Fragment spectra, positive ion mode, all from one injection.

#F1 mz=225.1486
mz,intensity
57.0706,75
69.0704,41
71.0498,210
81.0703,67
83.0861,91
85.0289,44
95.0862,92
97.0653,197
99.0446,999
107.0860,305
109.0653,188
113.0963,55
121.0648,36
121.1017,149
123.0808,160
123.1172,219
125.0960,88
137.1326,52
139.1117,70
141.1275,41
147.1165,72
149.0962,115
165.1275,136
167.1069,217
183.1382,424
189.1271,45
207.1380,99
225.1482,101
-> Ion formula C13H21O3+; adduct and structure open. (p = 1.00). tR 362 s.
Peak assignments: 225.1482: C13H21O3+ precursor; 207.1380: C13H19O2+ (loss of H2O); 189.1271: C13H17O+ (loss of 2 H2O); 183.1382: C11H19O2+ (loss of C2H2O); 167.1069: C10H15O2+ (loss of C3H6O); 165.1275: C11H17O+ (loss of C2H4O2); 149.0962: C10H13O+ (loss of C3H8O2); 147.1165: C11H15+ (loss of C2H6O3); 141.1275: C9H17O+ (loss of C4H4O2); 139.1117: C9H15O+ (loss of C4H6O2); 137.1326: C10H17+ (loss of C3H4O3); 125.0960: C8H13O+; 123.1172: C9H15+; 123.0808: C8H11O+; 121.1017: C9H13+; 113.0963: C7H13O+; 109.0653: C7H9O+; 107.0860: C8H11+; 99.0446: C5H7O2+; 97.0653: C6H9O+; 95.0862: C7H11+; 85.0289: C4H5O2+; 83.0861: C6H11+; 81.0703: C6H9+; 71.0498: C4H7O+; 69.0704: C5H9+; 57.0706: C4H9+

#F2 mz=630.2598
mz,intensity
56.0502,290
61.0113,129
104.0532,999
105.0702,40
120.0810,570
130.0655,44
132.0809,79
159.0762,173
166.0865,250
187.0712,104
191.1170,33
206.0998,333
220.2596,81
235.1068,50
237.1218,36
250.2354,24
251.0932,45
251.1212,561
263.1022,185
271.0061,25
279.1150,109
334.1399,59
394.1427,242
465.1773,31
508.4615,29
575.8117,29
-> Likely formula C30H39N5O8S ([M+H]+, ion C30H40N5O8S+). Likely class: Carboxylic acids and derivatives. (p = 0.99). tR 350 s.
Peak assignments: 263.1022: C11H13N5O3+•; 251.1212: C13H19N2OS+; 251.0932: C14H11N4O+; 206.0998: C12H16NS+; 187.0712: C7H11N2O4+; 166.0865: C9H12NO2+; 159.0762: C6H11N2O3+; 132.0809: C9H10N+; 130.0655: C9H8N+; 120.0810: C8H10N+; 104.0532: C4H10NS+; 61.0113: C2H5S+; 56.0502: C3H6N+
Chance of each structure for C30H39N5O8S [M+H]+: CSCCC(N)C(=O)NC(Cc1ccccc1)C(=O)NC(CC(=O)O)C(=O)NC(C)C(=O)NC(Cc1ccccc1)C(=O)O (48%); none of these (52%)

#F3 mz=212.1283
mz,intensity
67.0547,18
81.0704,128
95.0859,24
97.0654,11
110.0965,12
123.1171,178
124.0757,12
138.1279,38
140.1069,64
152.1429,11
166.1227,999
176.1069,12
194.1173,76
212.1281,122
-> Ion formula C11H18NO3+; adduct and structure open. (p = 1.00). tR 358 s.
Peak assignments: 212.1281: C11H18NO3+ precursor; 194.1173: C11H16NO2+ (loss of H2O); 166.1227: C10H16NO+ (loss of CH2O2); 140.1069: C8H14NO+ (loss of C3H4O2); 123.1171: C9H15+ (loss of C2H3NO3); 81.0704: C6H9+

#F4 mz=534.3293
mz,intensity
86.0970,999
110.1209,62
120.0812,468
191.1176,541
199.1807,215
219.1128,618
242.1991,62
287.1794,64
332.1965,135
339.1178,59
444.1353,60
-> Likely formula C27H43N5O6 ([M+H]+, ion C27H44N5O6+). Likely class: Polypeptides. (p = 0.95). tR 342 s.
Peak assignments: 287.1794: C22H23+; 242.1991: C11H24N5O+; 219.1128: C12H15N2O2+; 199.1807: C11H23N2O+; 191.1176: C11H15N2O+; 120.0812: C8H10N+; 86.0970: C5H12N+

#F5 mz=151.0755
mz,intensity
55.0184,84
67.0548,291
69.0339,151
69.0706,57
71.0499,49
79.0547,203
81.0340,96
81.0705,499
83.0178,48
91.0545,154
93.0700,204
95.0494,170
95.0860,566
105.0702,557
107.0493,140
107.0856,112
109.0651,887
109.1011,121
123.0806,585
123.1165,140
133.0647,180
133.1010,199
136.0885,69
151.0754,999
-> Ion formula C9H11O2+; adduct and structure open. (p = 1.00). tR 348 s.
Peak assignments: 151.0754: C9H11O2+ precursor; 133.0647: C9H9O+ (loss of H2O); 123.0806: C8H11O+ (loss of CO); 109.0651: C7H9O+ (loss of C2H2O); 107.0856: C8H11+ (loss of CO2); 107.0493: C7H7O+ (loss of C2H4O); 105.0702: C8H9+ (loss of CH2O2); 95.0860: C7H11+ (loss of C2O2); 95.0494: C6H7O+ (loss of C3H4O); 93.0700: C7H9+ (loss of C2H2O2); 91.0545: C7H7+ (loss of C2H4O2); 81.0705: C6H9+ (loss of C3H2O2); 81.0340: C5H5O+ (loss of C4H6O); 79.0547: C6H7+ (loss of C3H4O2); 71.0499: C4H7O+ (loss of C5H4O); 69.0706: C5H9+ (loss of C4H2O2); 69.0339: C4H5O+ (loss of C5H6O); 67.0548: C5H7+ (loss of C4H4O2); 55.0184: C3H3O+ (loss of C6H8O)

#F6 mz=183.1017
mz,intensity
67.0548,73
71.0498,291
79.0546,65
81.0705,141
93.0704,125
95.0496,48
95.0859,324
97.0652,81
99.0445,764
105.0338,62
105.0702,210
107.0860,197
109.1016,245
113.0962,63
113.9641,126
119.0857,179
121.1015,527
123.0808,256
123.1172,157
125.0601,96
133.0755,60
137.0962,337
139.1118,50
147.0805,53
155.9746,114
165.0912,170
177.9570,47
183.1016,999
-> Likely formula C10H14O3 ([M+H]+, ion C10H15O3+). (p = 0.87). tR 347 s.
Peak assignments: 183.1016: C10H15O3+ precursor; 165.0912: C10H13O2+ (loss of H2O); 147.0805: C10H11O+ (loss of 2 H2O); 139.1118: C9H15O+ (loss of CO2); 137.0962: C9H13O+ (loss of CH2O2); 125.0601: C7H9O2+ (loss of C3H6O); 123.0808: C8H11O+ (loss of C2H4O2); 121.1015: C9H13+ (loss of CH2O3); 119.0857: C9H11+ (loss of CH2O2 + H2O); 113.0962: C7H13O+ (loss of C3H2O2); 109.1016: C8H13+ (loss of C2H2O3); 107.0860: C8H11+ (loss of C2H4O3); 105.0702: C8H9+ (loss of C2H6O3); 105.0338: C7H5O+ (loss of C3H10O2); 99.0445: C5H7O2+ (loss of C5H8O); 97.0652: C6H9O+ (loss of C4H6O2); 95.0859: C7H11+ (loss of C3H4O3); 95.0496: C6H7O+ (loss of C4H8O2); 93.0704: C7H9+ (loss of C3H6O3); 81.0705: C6H9+; 79.0546: C6H7+; 71.0498: C4H7O+; 67.0548: C5H7+

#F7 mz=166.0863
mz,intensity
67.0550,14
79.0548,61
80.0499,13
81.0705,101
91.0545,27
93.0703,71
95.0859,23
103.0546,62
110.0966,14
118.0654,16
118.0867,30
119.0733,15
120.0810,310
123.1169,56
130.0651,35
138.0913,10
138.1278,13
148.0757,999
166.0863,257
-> Likely formula C9H11NO2 ([M+H]+, ion C9H12NO2+). (p = 0.89). tR 360 s.
Peak assignments: 166.0863: C9H12NO2+ precursor; 148.0757: C9H10NO+ (loss of H2O); 120.0810: C8H10N+ (loss of CH2O2); 103.0546: C8H7+ (loss of CH5NO2); 93.0703: C7H9+ (loss of C2H3NO2); 81.0705: C6H9+ (loss of C3H3NO2); 79.0548: C6H7+ (loss of C3H5NO2)

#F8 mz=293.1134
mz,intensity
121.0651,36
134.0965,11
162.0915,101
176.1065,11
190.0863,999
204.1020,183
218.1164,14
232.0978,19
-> Likely formula C14H16N2O5 ([M+H]+, ion C14H17N2O5+). (p = 0.78). tR 339 s.
Peak assignments: 204.1020: C12H14NO2+ (loss of C2H3NO3); 190.0863: C11H12NO2+; 162.0915: C10H12NO+

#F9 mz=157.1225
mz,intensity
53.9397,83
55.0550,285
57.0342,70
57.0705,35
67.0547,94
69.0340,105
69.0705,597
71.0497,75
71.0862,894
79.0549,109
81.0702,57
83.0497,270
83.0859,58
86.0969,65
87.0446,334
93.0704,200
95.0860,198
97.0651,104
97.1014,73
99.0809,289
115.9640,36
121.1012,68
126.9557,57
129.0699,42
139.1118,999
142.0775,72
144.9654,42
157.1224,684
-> Likely formula C9H16O2 ([M+H]+, ion C9H17O2+). (p = 0.84). tR 352 s.
Peak assignments: 157.1224: C9H17O2+ precursor; 139.1118: C9H15O+ (loss of H2O); 121.1012: C9H13+ (loss of 2 H2O); 99.0809: C6H11O+ (loss of C3H6O); 97.1014: C7H13+ (loss of C2H4O2); 97.0651: C6H9O+ (loss of C3H8O); 95.0860: C7H11+ (loss of C2H6O2); 93.0704: C7H9+ (loss of C2H8O2); 87.0446: C4H7O2+ (loss of C5H10); 83.0859: C6H11+ (loss of C3H6O2); 83.0497: C5H7O+ (loss of C4H10O); 81.0702: C6H9+ (loss of C3H8O2); 79.0549: C6H7+ (loss of C3H10O2); 71.0862: C5H11+ (loss of C4H6O2); 71.0497: C4H7O+ (loss of C5H10O); 69.0705: C5H9+ (loss of C4H8O2); 69.0340: C4H5O+ (loss of C5H12O); 67.0547: C5H7+ (loss of C4H10O2); 57.0342: C3H5O+; 55.0550: C4H7+
Chance of each structure for C9H16O2 [M+H]+: 4-Oxononanal, CCCCCC(=O)CCC=O (17%); 4-hydroxynon-3-en-2-one, CCCCCC(O)=CC(C)=O (9%); none of these (74%)

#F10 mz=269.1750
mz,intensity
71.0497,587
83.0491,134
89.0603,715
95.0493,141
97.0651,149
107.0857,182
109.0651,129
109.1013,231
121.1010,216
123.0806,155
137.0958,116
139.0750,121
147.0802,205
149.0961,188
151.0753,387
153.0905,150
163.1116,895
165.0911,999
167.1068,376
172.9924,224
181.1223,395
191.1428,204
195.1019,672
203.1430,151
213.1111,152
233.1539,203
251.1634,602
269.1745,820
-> Ion formula C15H25O4+; adduct and structure open. (p = 0.99). tR 340 s.
Peak assignments: 269.1745: C15H25O4+ precursor; 233.1539: C15H21O2+ (loss of 2 H2O); 203.1430: C14H19O+ (loss of CH6O3); 195.1019: C11H15O3+ (loss of C4H10O); 191.1428: C13H19O+ (loss of C2H6O3); 181.1223: C11H17O2+ (loss of C4H8O2); 167.1068: C10H15O2+; 165.0911: C10H13O2+; 163.1116: C11H15O+; 153.0905: C9H13O2+; 151.0753: C9H11O2+; 149.0961: C10H13O+; 147.0802: C10H11O+; 139.0750: C8H11O2+; 137.0958: C9H13O+; 123.0806: C8H11O+; 121.1010: C9H13+; 109.1013: C8H13+; 109.0651: C7H9O+; 107.0857: C8H11+; 97.0651: C6H9O+; 95.0493: C6H7O+; 83.0491: C5H7O+; 71.0497: C4H7O+

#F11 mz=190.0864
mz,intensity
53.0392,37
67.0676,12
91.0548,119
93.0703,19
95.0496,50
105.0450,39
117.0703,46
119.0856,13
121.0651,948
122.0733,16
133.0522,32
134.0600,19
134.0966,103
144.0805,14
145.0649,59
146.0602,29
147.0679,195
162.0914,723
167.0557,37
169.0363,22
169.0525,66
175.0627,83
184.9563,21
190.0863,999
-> Ion formula C11H12NO2+; adduct and structure open. (p = 1.00). tR 354 s.
Peak assignments: 190.0863: C11H12NO2+ precursor; 162.0914: C10H12NO+ (loss of CO); 147.0679: C9H9NO+•; 145.0649: C10H9O+ (loss of CH3NO); 134.0966: C9H12N+ (loss of C2O2); 121.0651: C8H9O+ (loss of C3H3NO); 117.0703: C9H9+ (loss of C2H3NO2); 95.0496: C6H7O+ (loss of C5H5NO); 91.0548: C7H7+ (loss of C4H5NO2)

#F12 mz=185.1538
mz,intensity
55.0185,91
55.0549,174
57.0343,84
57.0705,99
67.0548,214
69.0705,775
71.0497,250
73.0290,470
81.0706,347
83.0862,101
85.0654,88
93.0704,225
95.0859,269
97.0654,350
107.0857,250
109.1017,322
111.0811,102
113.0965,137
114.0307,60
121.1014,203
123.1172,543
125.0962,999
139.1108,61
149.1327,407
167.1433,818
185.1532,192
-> Likely formula C11H20O2 ([M+H]+, ion C11H21O2+). (p = 0.93). tR 339 s.
Peak assignments: 185.1532: C11H21O2+ precursor; 167.1433: C11H19O+ (loss of H2O); 149.1327: C11H17+ (loss of 2 H2O); 125.0962: C8H13O+ (loss of C3H8O); 123.1172: C9H15+ (loss of C2H6O2); 121.1014: C9H13+ (loss of C2H8O2); 113.0965: C7H13O+ (loss of C4H8O); 111.0811: C7H11O+ (loss of C4H10O); 109.1017: C8H13+ (loss of C3H8O2); 107.0857: C8H11+ (loss of C3H10O2); 97.0654: C6H9O+ (loss of C5H12O); 95.0859: C7H11+ (loss of C4H10O2); 93.0704: C7H9+ (loss of C4H12O2); 85.0654: C5H9O+; 83.0862: C6H11+; 81.0706: C6H9+; 73.0290: C3H5O2+; 71.0497: C4H7O+; 69.0705: C5H9+; 67.0548: C5H7+; 57.0705: C4H9+; 57.0343: C3H5O+; 55.0549: C4H7+; 55.0185: C3H3O+

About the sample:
Source: Synechococcus sp. PCC 7502
Acquired on: Q Exactive HF
Run details: material: culture supernatant; extract: solid phase extraction; setting: shaking flask culture
Data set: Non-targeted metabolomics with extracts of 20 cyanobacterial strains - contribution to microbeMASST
